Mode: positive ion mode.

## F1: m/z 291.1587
- over 20%: 119.0857 [C9H11+]	145.1011 [C11H13+]	157.1009 [C12H13+]	171.1170 [C13H15+]	185.1324 [C14H17+]	199.1117 [C14H15O+ (C3H8O3 lost)]	213.1278 [C15H17O+ (C2H6O3 lost)]	217.1220 [C14H17O2+ (C3H6O2 lost)]	227.1427 [C16H19O+ (CH2O2 + H2O lost)]	231.1377 [C15H19O2+ (C2H4O2 lost)]	245.1535 [C16H21O2+ (CH2O2 lost)]	273.1490 [C17H21O3+ (H2O lost)]	273.1848	291.1595 [C17H23O4+ (precursor)]
-> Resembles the [M+H-H2O]+ spectrum of artemisinin (CC1CCC2C(C)C(=O)OC3OC4(C)CCC1C32OO4, m/z 265.1434); the precursor differs by +C2H2. That gives C17H23O4+. Likely change: C2H2 more (two carbons and a double bond). Treat the relationship as a lead only. Observed at 13.9 min.

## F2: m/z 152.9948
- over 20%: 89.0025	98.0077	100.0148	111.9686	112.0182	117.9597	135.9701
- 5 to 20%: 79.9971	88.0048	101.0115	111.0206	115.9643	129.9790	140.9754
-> Not annotated. Observed at 13.1 min.

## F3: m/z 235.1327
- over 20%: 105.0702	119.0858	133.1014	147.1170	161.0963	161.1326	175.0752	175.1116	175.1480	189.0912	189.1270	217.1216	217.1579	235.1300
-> No annotation. Observed at 13.8 min.

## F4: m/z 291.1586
- over 20%: 95.0861 [C7H11+]	119.0855 [C9H11+]	157.1008 [C12H13+]	171.1170 [C13H15+]	185.1322 [C14H17+]	199.1122 [C14H15O+ (C3H8O3 lost)]	203.1055	213.1270 [C15H17O+ (C2H6O3 lost)]	227.1431 [C16H19O+ (CH2O2 + H2O lost)]	231.1380 [C15H19O2+ (C2H4O2 lost)]	245.1534 [C16H21O2+ (CH2O2 lost)]	273.1495 [C17H21O3+ (H2O lost)]	273.1813	291.1593 [C17H23O4+ (precursor)]
-> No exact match. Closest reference: artemisinin, CC1CCC2C(C)C(=O)OC3OC4(C)CCC1C32OO4 ([M+H-H2O]+ 265.1434), shifted by +26.0157 (+C2H2). That gives C17H23O4+. The link is tentative. Observed at 13.5 min.

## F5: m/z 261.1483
- over 20%: 145.1014 [C11H13+]	159.1169 [C12H15+]	173.0961 [C12H13O+ (C4H8O2 lost)]	173.1324 [C13H17+ (C3H4O3 lost)]	187.1118 [C13H15O+ (C3H6O2 lost)]	197.1323 [C15H17+ (CH2O2 + H2O lost)]	201.0905 [C13H13O2+ (C3H8O lost)]	201.1274 [C14H17O+ (C2H4O2 lost)]	215.1066 [C14H15O2+ (C2H6O lost)]	215.1426 [C15H19O+ (CH2O2 lost)]	237.9082	243.1001	243.1372 [C16H19O2+ (H2O lost)]	261.1501 [C16H21O3+ (precursor)]
-> The ion is C16H21O3+. Observed at 13.8 min.

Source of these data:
Source given for the study: environmental samples
Instrument: Q Exactive
Preparation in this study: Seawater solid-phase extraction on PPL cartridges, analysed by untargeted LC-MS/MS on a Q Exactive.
Extract: PPL solid-phase extraction
Material: coastal sea water DOM
Project: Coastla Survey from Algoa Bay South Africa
